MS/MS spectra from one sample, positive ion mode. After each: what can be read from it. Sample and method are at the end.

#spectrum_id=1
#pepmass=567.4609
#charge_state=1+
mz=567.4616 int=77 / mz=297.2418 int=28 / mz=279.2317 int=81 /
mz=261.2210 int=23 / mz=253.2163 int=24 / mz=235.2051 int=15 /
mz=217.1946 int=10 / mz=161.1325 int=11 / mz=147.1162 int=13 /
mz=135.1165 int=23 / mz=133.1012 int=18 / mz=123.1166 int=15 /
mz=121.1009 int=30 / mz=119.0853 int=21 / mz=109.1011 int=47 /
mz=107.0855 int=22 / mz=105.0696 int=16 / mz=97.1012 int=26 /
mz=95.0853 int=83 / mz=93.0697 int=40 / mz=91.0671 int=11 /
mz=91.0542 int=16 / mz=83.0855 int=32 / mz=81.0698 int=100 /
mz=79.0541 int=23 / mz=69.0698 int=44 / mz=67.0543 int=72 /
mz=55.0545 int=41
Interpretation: Best ion formula, uncertain: C34H63O6+. Confidence 0.53. It comes off at 467 s.
Assigned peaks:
55.0545 C4H7+
67.0543 C5H7+
69.0698 C5H9+
79.0541 C6H7+
81.0698 C6H9+
83.0855 C6H11+
91.0542 C7H7+
93.0697 C7H9+
95.0853 C7H11+
97.1012 C7H13+
105.0696 C8H9+
107.0855 C8H11+
109.1011 C8H13+
119.0853 C9H11+
121.1009 C9H13+
123.1166 C9H15+
133.1012 C10H13+
135.1165 C10H15+
147.1162 C11H15+
161.1325 C12H17+
217.1946 C16H25+
235.2051 C16H27O+
253.2163 C16H29O2+
261.2210 C18H29O+
279.2317 C18H31O2+
297.2418 C18H33O3+
567.4616 C34H63O6+ (precursor)

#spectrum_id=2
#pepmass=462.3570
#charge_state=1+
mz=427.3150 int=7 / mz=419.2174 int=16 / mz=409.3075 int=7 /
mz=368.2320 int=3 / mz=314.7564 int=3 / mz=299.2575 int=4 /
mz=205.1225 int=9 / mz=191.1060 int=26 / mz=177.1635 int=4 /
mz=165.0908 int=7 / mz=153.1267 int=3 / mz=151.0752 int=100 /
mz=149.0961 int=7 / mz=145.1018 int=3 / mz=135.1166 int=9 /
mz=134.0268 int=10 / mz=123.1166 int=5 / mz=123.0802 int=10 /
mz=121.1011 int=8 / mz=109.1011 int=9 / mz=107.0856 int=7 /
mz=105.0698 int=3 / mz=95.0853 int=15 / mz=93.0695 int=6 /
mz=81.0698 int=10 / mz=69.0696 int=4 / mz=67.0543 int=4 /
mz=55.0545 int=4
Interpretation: Ion C28H48NO4+, likely [M+NH4]+ of C28H44O4; structure open. Confidence 0.93. It comes off at 467 s.
Assigned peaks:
69.0696 C5H9+
81.0698 C6H9+
93.0695 C7H9+
95.0853 C7H11+
107.0856 C8H11+
109.1011 C8H13+
121.1011 C9H13+
123.0802 C8H11O+
123.1166 C9H15+
135.1166 C10H15+
149.0961 C10H13O+
151.0752 C9H11O2+
165.0908 C10H13O2+
191.1060 C12H15O2+
205.1225 C13H17O2+
299.2575 C18H35O3+

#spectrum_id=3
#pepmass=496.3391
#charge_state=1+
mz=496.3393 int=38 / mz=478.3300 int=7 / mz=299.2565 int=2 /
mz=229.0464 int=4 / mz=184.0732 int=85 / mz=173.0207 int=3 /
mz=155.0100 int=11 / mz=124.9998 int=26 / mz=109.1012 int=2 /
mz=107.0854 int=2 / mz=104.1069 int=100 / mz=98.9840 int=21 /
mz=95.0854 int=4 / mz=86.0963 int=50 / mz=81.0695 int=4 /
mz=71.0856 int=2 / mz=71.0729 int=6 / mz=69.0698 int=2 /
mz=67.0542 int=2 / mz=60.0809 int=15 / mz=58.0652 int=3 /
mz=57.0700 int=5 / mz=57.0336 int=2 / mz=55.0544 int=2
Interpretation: lysophosphatidylcholine; LPC 16:0; C24H50NO7P; [M+H]+. It comes off at 468 s.
Assigned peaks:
57.0700 C4H9+
60.0809 C3H10N+
86.0963 C5H12N+
95.0854 C7H11+
98.9840 H4O4P+
104.1069 C5H14NO+
124.9998 C2H6O4P+
155.0100 C3H8O5P+
184.0732 C5H15NO4P+
478.3300 C24H49NO6P+
496.3393 C24H51NO7P+ (precursor)

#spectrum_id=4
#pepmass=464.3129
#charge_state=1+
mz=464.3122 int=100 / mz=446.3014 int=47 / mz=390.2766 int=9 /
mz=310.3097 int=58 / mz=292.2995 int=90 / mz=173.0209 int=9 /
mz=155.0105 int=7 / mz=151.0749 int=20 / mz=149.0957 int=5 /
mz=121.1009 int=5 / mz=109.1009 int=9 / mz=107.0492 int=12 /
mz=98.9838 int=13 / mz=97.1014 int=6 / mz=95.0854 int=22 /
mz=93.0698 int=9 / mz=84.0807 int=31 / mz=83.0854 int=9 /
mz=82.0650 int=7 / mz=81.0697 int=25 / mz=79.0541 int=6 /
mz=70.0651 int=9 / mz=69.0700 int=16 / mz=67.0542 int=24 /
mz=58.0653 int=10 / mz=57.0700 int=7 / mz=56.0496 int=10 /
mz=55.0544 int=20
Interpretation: Ion C23H47NO6P+, likely [M+H]+ of C23H46NO6P; structure open. Confidence 0.95. It comes off at 468 s.
Assigned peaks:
55.0544 C4H7+
56.0496 C3H6N+
57.0700 C4H9+
58.0653 C3H8N+
67.0542 C5H7+
69.0700 C5H9+
70.0651 C4H8N+
79.0541 C6H7+
81.0697 C6H9+
82.0650 C5H8N+
83.0854 C6H11+
84.0807 C5H10N+
93.0698 C7H9+
95.0854 C7H11+
97.1014 C7H13+
98.9838 H4O4P+
107.0492 C7H7O+
109.1009 C8H13+
121.1009 C9H13+
149.0957 C10H13O+
151.0749 C9H11O2+
155.0105 C3H8O5P+
173.0209 C3H10O6P+
292.2995 C20H38N+
310.3097 C20H40NO+
390.2766 C20H41NO4P+
446.3014 C23H45NO5P+
464.3122 C23H47NO6P+ (precursor)
Possible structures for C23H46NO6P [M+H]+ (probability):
0.13 CCCCCC=CCC=CCCCCCCCCNCCOP(=O)(O)OCC(O)CO (in silico)
0.87 none of these

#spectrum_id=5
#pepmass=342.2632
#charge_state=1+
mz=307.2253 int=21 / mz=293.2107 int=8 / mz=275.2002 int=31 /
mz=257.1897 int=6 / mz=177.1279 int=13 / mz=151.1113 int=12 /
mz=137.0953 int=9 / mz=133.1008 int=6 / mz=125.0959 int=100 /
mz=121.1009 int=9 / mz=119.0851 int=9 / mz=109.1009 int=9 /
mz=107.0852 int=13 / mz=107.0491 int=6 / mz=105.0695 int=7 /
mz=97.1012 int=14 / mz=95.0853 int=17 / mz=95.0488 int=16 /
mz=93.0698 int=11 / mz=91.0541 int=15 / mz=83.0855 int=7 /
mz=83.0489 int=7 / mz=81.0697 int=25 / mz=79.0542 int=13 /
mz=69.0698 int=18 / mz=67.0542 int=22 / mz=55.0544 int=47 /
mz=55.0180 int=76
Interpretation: The ion is C19H36NO4+. Confidence 1.00. It comes off at 472 s.
Assigned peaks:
55.0180 C3H3O+
55.0544 C4H7+
67.0542 C5H7+
69.0698 C5H9+
79.0542 C6H7+
81.0697 C6H9+
83.0489 C5H7O+
83.0855 C6H11+
91.0541 C7H7+
93.0698 C7H9+
95.0488 C6H7O+
95.0853 C7H11+
97.1012 C7H13+
105.0695 C8H9+
107.0491 C7H7O+
107.0852 C8H11+
109.1009 C8H13+
119.0851 C9H11+
121.1009 C9H13+
125.0959 C8H13O+
133.1008 C10H13+
137.0953 C9H13O+
151.1113 C10H15O+
177.1279 C12H17O+
257.1897 C18H25O+
275.2002 C18H27O2+
293.2107 C18H29O3+
307.2253 C19H31O3+

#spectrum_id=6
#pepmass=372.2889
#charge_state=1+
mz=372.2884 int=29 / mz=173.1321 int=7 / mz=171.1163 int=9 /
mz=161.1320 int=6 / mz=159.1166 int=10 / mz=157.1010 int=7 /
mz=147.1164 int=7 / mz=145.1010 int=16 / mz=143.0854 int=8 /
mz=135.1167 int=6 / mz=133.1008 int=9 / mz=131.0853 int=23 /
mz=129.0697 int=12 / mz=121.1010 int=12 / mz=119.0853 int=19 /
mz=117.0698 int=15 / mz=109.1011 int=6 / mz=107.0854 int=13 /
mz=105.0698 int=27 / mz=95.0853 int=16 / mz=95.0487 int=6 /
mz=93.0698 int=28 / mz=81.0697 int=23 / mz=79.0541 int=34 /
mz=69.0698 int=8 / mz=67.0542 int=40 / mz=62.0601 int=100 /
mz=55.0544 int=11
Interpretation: Lipid: NAE 22:6 (C24H37NO2, [M+H]+). It comes off at 472 s.
Assigned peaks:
55.0544 C4H7+
62.0601 C2H8NO+
67.0542 C5H7+
69.0698 C5H9+
79.0541 C6H7+
81.0697 C6H9+
93.0698 C7H9+
95.0487 C6H7O+
95.0853 C7H11+
105.0698 C8H9+
107.0854 C8H11+
109.1011 C8H13+
117.0698 C9H9+
119.0853 C9H11+
121.1010 C9H13+
129.0697 C10H9+
131.0853 C10H11+
133.1008 C10H13+
135.1167 C10H15+
143.0854 C11H11+
145.1010 C11H13+
147.1164 C11H15+
157.1010 C12H13+
159.1166 C12H15+
161.1320 C12H17+
171.1163 C13H15+
173.1321 C13H17+
372.2884 C24H38NO2+ (precursor)

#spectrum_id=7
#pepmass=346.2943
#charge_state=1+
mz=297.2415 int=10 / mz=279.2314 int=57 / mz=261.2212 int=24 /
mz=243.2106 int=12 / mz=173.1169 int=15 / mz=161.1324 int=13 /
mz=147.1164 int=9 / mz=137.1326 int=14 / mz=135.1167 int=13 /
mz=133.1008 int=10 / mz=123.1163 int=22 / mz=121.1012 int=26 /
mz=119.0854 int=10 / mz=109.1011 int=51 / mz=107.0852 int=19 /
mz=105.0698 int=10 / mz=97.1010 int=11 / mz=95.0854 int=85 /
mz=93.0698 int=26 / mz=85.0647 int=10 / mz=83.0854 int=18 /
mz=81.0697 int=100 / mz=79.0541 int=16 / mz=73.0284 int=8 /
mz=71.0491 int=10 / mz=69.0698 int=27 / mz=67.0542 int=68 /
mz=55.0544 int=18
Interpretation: Ion C19H40NO4+, likely [M+NH4]+ of C19H36O4; structure open. Confidence 0.94. It comes off at 473 s.
Assigned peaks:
55.0544 C4H7+
67.0542 C5H7+
69.0698 C5H9+
71.0491 C4H7O+
73.0284 C3H5O2+
79.0541 C6H7+
81.0697 C6H9+
83.0854 C6H11+
85.0647 C5H9O+
93.0698 C7H9+
95.0854 C7H11+
97.1010 C7H13+
105.0698 C8H9+
107.0852 C8H11+
109.1011 C8H13+
119.0854 C9H11+
121.1012 C9H13+
123.1163 C9H15+
133.1008 C10H13+
135.1167 C10H15+
137.1326 C10H17+
147.1164 C11H15+
161.1324 C12H17+
173.1169 C9H17O3+
243.2106 C18H27+
261.2212 C18H29O+
279.2314 C18H31O2+
297.2415 C18H33O3+

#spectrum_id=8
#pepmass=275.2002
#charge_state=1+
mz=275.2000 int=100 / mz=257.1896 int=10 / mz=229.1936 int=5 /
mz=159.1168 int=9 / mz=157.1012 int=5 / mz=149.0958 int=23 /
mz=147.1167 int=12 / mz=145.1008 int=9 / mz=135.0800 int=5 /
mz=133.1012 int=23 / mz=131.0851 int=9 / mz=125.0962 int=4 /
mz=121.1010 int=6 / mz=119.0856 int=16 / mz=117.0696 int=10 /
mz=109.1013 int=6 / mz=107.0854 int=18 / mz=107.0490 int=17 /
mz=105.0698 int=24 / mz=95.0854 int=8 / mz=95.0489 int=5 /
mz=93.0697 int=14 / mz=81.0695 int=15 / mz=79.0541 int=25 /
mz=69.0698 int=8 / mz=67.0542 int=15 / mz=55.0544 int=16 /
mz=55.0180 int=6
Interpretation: The ion is C18H27O2+. Confidence 1.00. It comes off at 474 s.
Assigned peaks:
55.0180 C3H3O+
55.0544 C4H7+
67.0542 C5H7+
69.0698 C5H9+
79.0541 C6H7+
81.0695 C6H9+
93.0697 C7H9+
95.0489 C6H7O+
95.0854 C7H11+
105.0698 C8H9+
107.0490 C7H7O+
107.0854 C8H11+
109.1013 C8H13+
117.0696 C9H9+
119.0856 C9H11+
121.1010 C9H13+
125.0962 C8H13O+
131.0851 C10H11+
133.1012 C10H13+
135.0800 C9H11O+
145.1008 C11H13+
147.1167 C11H15+
149.0958 C10H13O+
157.1012 C12H13+
159.1168 C12H15+
257.1896 C18H25O+
275.2000 C18H27O2+ (precursor)

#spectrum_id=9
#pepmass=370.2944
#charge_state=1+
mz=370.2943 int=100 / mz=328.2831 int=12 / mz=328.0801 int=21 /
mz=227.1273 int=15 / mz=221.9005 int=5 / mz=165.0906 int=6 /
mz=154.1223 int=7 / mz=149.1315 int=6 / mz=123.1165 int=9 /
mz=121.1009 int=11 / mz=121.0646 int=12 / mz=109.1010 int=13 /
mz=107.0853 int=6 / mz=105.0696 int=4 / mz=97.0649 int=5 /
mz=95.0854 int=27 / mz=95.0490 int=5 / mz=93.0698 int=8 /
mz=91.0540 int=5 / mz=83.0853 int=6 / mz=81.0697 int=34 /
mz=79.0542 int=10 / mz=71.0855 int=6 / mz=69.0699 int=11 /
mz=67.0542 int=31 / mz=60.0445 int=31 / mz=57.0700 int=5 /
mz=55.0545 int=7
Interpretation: The ion is C21H40NO4+. Confidence 0.99. It comes off at 474 s.
Assigned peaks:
55.0545 C4H7+
57.0700 C4H9+
60.0445 C2H6NO+
67.0542 C5H7+
69.0699 C5H9+
71.0855 C5H11+
79.0542 C6H7+
81.0697 C6H9+
83.0853 C6H11+
91.0540 C7H7+
93.0698 C7H9+
95.0490 C6H7O+
95.0854 C7H11+
97.0649 C6H9O+
105.0696 C8H9+
107.0853 C8H11+
109.1010 C8H13+
121.0646 C8H9O+
121.1009 C9H13+
123.1165 C9H15+
149.1315 C11H17+
154.1223 C9H16NO+
165.0906 C10H13O2+
227.1273 C12H19O4+
328.2831 C19H38NO3+
370.2943 C21H40NO4+ (precursor)

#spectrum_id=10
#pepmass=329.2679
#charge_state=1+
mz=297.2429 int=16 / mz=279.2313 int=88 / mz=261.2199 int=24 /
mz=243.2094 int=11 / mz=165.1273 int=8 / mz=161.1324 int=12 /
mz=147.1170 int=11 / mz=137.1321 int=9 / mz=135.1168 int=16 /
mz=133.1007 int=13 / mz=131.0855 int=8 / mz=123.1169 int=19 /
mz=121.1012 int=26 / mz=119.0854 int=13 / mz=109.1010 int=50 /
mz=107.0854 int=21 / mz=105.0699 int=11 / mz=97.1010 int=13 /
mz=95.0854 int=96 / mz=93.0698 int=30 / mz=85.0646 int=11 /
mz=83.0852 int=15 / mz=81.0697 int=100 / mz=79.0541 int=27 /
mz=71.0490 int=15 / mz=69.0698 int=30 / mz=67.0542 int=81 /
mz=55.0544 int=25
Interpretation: Ion C19H37O4+, likely [M+H]+ of C19H36O4; structure open. Confidence 0.87. It comes off at 475 s.
Assigned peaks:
55.0544 C4H7+
67.0542 C5H7+
69.0698 C5H9+
71.0490 C4H7O+
79.0541 C6H7+
81.0697 C6H9+
83.0852 C6H11+
85.0646 C5H9O+
93.0698 C7H9+
95.0854 C7H11+
97.1010 C7H13+
105.0699 C8H9+
107.0854 C8H11+
109.1010 C8H13+
119.0854 C9H11+
121.1012 C9H13+
123.1169 C9H15+
131.0855 C10H11+
133.1007 C10H13+
135.1168 C10H15+
137.1321 C10H17+
147.1170 C11H15+
161.1324 C12H17+
165.1273 C11H17O+
279.2313 C18H31O2+
297.2429 C18H33O3+

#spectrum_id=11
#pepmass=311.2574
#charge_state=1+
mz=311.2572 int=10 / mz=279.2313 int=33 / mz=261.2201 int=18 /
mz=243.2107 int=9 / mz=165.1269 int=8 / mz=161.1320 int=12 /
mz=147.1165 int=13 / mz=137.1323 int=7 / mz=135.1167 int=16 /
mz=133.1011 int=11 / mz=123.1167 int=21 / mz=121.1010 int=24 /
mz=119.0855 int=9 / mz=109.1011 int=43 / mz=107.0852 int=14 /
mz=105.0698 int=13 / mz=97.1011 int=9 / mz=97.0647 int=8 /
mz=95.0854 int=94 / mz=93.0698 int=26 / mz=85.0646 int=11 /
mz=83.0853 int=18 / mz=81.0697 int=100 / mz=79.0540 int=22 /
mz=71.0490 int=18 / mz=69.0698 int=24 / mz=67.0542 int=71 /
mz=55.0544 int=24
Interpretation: The ion is C19H35O3+. Confidence 1.00. It comes off at 475 s.
Assigned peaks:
55.0544 C4H7+
67.0542 C5H7+
69.0698 C5H9+
71.0490 C4H7O+
79.0540 C6H7+
81.0697 C6H9+
83.0853 C6H11+
85.0646 C5H9O+
93.0698 C7H9+
95.0854 C7H11+
97.0647 C6H9O+
97.1011 C7H13+
105.0698 C8H9+
107.0852 C8H11+
109.1011 C8H13+
119.0855 C9H11+
121.1010 C9H13+
123.1167 C9H15+
133.1011 C10H13+
135.1167 C10H15+
137.1323 C10H17+
147.1165 C11H15+
161.1320 C12H17+
165.1269 C11H17O+
243.2107 C18H27+
261.2201 C18H29O+
279.2313 C18H31O2+
311.2572 C19H35O3+ (precursor)

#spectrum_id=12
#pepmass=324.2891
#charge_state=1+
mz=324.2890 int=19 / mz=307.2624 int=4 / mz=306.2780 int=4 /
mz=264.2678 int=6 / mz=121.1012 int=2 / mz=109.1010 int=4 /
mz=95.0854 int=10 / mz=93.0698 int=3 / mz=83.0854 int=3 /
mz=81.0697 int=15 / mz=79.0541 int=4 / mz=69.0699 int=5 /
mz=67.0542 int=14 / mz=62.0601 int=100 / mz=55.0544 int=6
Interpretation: [M+H]+ of NAE 18:2, C20H37NO2. Confidence 0.99. It comes off at 476 s.
Assigned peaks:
55.0544 C4H7+
62.0601 C2H8NO+
67.0542 C5H7+
69.0699 C5H9+
81.0697 C6H9+
95.0854 C7H11+
109.1010 C8H13+
264.2678 C18H34N+
324.2890 C20H38NO2+ (precursor)

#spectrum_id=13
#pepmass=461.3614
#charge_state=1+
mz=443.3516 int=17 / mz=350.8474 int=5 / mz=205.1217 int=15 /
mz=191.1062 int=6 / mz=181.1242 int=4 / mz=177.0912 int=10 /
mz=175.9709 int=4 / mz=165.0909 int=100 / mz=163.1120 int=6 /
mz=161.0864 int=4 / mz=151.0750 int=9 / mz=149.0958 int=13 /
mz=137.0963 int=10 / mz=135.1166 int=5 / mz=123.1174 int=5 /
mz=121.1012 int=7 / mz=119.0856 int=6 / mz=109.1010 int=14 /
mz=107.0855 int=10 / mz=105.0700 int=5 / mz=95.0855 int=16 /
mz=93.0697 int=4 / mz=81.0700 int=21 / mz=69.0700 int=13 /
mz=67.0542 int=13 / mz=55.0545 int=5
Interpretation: The ion is C29H49O4+. Class: Prenol lipids. Confidence 1.00. It comes off at 478 s.
Assigned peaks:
55.0545 C4H7+
67.0542 C5H7+
69.0700 C5H9+
81.0700 C6H9+
93.0697 C7H9+
95.0855 C7H11+
105.0700 C8H9+
107.0855 C8H11+
109.1010 C8H13+
119.0856 C9H11+
121.1012 C9H13+
123.1174 C9H15+
135.1166 C10H15+
137.0963 C9H13O+
149.0958 C10H13O+
151.0750 C9H11O2+
163.1120 C11H15O+
165.0909 C10H13O2+
177.0912 C11H13O2+
191.1062 C12H15O2+
205.1217 C13H17O2+
443.3516 C29H47O3+

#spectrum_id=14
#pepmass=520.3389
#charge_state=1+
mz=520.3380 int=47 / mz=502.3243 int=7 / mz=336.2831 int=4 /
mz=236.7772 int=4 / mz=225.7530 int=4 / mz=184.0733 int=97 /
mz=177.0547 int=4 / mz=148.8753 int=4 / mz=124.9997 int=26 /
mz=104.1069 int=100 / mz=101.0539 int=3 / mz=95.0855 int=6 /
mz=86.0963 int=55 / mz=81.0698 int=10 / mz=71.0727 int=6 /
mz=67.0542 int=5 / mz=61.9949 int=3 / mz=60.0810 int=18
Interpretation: Fragments are those of a lysophosphatidylcholine. Mass fits LPC 18:2, C26H50NO7P, as [M+H]+. It comes off at 480 s.
Assigned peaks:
60.0810 C3H10N+
67.0542 C5H7+
81.0698 C6H9+
86.0963 C5H12N+
95.0855 C7H11+
104.1069 C5H14NO+
124.9997 C2H6O4P+
177.0547 C10H9O3+
184.0733 C5H15NO4P+
520.3380 C26H51NO7P+ (precursor)

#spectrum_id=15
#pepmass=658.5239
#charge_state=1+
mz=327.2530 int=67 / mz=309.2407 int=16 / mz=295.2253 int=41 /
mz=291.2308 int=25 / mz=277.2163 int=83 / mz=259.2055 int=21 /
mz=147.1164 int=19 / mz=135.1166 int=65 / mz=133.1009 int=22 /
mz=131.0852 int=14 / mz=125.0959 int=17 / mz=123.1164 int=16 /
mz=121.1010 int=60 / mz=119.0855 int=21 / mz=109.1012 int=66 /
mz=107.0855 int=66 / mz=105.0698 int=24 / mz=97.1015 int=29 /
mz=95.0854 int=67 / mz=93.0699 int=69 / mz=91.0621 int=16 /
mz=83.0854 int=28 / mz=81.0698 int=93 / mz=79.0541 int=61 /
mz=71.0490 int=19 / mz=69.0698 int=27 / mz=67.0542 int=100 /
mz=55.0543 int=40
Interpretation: Ion C37H72NO8+, likely [M+NH4]+ of C37H68O8; structure open. Confidence 0.93. It comes off at 483 s.
Assigned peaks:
55.0543 C4H7+
67.0542 C5H7+
69.0698 C5H9+
71.0490 C4H7O+
79.0541 C6H7+
81.0698 C6H9+
83.0854 C6H11+
93.0699 C7H9+
95.0854 C7H11+
97.1015 C7H13+
105.0698 C8H9+
107.0855 C8H11+
109.1012 C8H13+
119.0855 C9H11+
121.1010 C9H13+
123.1164 C9H15+
125.0959 C8H13O+
131.0852 C10H11+
133.1009 C10H13+
135.1166 C10H15+
147.1164 C11H15+
259.2055 C18H27O+
277.2163 C18H29O2+
291.2308 C19H31O2+
295.2253 C18H31O3+
327.2530 C19H35O4+

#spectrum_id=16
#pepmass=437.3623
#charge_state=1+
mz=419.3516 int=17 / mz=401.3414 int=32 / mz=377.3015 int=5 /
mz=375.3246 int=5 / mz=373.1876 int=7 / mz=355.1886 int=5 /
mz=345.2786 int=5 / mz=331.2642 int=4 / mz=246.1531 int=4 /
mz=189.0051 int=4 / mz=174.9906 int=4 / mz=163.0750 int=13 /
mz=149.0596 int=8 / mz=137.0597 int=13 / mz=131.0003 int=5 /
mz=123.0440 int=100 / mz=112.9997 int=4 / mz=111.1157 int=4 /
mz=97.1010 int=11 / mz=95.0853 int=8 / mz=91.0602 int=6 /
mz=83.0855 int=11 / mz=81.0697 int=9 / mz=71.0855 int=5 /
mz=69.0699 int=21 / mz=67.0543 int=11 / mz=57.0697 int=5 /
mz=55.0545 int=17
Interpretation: Ion C27H49O4+, likely [M+H]+ of C27H48O4; structure open. Confidence 0.98. It comes off at 483 s.
Assigned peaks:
55.0545 C4H7+
57.0697 C4H9+
67.0543 C5H7+
69.0699 C5H9+
71.0855 C5H11+
81.0697 C6H9+
83.0855 C6H11+
95.0853 C7H11+
97.1010 C7H13+
123.0440 C7H7O2+
137.0597 C8H9O2+
149.0596 C9H9O2+
163.0750 C10H11O2+
375.3246 C25H43O2+
401.3414 C27H45O2+
419.3516 C27H47O3+
Possible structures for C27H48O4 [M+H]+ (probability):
0.05 CCCCCCC(O)C(O)CCCCCCCCCCCCCc1cc(O)cc(O)c1 (in silico)
0.05 OCCCCCCCCCCCCCCCCCCCC(O)Cc1cc(O)cc(O)c1 (in silico)
0.04 CCCCCCCCC(O)C(O)CCCCCCCCCCCc1cc(O)cc(O)c1 (in silico)
0.86 none of these

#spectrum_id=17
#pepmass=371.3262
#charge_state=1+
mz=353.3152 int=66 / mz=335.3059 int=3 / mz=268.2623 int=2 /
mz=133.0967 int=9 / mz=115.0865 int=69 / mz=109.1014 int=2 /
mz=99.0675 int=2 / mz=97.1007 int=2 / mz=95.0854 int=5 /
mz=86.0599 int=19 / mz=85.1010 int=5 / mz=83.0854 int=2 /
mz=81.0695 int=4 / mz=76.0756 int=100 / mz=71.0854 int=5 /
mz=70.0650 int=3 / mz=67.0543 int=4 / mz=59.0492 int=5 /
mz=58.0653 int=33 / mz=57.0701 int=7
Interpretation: The ion is C21H43N2O3+. Confidence 1.00. It comes off at 484 s.
Assigned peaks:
57.0701 C4H9+
58.0653 C3H8N+
59.0492 C3H7O+
67.0543 C5H7+
71.0854 C5H11+
76.0756 C3H10NO+
85.1010 C6H13+
86.0599 C4H8NO+
95.0854 C7H11+
115.0865 C5H11N2O+
133.0967 C5H13N2O2+
353.3152 C21H41N2O2+

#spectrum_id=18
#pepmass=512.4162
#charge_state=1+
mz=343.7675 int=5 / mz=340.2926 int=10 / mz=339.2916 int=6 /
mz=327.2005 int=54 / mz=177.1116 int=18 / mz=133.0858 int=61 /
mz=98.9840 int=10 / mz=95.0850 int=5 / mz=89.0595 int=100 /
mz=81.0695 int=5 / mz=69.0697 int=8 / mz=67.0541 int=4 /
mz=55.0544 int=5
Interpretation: Ion C26H58NO8+, likely [M+NH4]+ of C26H54O8; structure open. Class: Organooxygen compounds. Confidence 0.94. It comes off at 486 s.
Assigned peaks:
55.0544 C4H7+
67.0541 C5H7+
69.0697 C5H9+
81.0695 C6H9+
89.0595 C4H9O2+
95.0850 C7H11+
133.0858 C6H13O3+
177.1116 C8H17O4+
327.2005 C14H31O8+
Possible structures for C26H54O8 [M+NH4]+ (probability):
0.30 Dodecylheptaglycol, CCCCCCCCCCCCOCCOCCOCCOCCOCCOCCOCCO
0.05 CCCCCCCCCCC(C)OCCOCCOCCOCCOCCOCCOCCO (in silico)
0.65 none of these

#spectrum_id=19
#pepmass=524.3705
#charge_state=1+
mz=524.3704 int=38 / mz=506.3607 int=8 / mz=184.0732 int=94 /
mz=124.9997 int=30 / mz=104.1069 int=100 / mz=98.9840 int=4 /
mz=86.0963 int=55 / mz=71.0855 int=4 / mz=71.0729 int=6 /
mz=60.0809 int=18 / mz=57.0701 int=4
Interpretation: lysophosphatidylcholine; LPC 18:0; C26H54NO7P; [M+H]+. It comes off at 487 s.
Assigned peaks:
60.0809 C3H10N+
86.0963 C5H12N+
98.9840 H4O4P+
104.1069 C5H14NO+
124.9997 C2H6O4P+
184.0732 C5H15NO4P+
506.3607 C26H53NO6P+
524.3704 C26H55NO7P+ (precursor)

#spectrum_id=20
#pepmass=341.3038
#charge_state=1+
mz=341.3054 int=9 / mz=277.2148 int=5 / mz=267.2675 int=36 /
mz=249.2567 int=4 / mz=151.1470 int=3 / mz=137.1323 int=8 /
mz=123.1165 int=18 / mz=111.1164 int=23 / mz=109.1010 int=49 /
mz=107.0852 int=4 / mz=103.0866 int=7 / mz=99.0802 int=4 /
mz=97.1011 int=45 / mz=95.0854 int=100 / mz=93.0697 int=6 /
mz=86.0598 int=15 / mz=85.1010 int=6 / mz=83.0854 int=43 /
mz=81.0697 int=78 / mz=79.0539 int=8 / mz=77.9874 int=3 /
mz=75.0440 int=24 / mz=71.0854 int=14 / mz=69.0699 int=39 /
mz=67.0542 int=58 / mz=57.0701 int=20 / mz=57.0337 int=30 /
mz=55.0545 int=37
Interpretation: The ion is C21H41O3+. Confidence 1.00. It comes off at 489 s.
Assigned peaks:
55.0545 C4H7+
57.0337 C3H5O+
57.0701 C4H9+
67.0542 C5H7+
69.0699 C5H9+
71.0854 C5H11+
75.0440 C3H7O2+
79.0539 C6H7+
81.0697 C6H9+
83.0854 C6H11+
85.1010 C6H13+
93.0697 C7H9+
95.0854 C7H11+
97.1011 C7H13+
99.0802 C6H11O+
109.1010 C8H13+
111.1164 C8H15+
123.1165 C9H15+
137.1323 C10H17+
249.2567 C18H33+
267.2675 C18H35O+
341.3054 C21H41O3+ (precursor)
Possible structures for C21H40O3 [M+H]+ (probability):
0.14 (2-heptadec-8-enyl-1,3-dioxolan-4-yl)methanol, CCCCCCCCC=CCCCCCCCC1OCC(CO)O1
0.86 none of these

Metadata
Source: Mus musculus
Instrument: Q Exactive
Preparation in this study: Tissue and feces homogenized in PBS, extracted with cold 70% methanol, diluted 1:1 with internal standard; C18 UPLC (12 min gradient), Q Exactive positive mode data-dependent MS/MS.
Genotype: heterozygous Baat knockout
Extract: 70% methanol
Material: feces
Study: BAAT knockout mouse metabolome
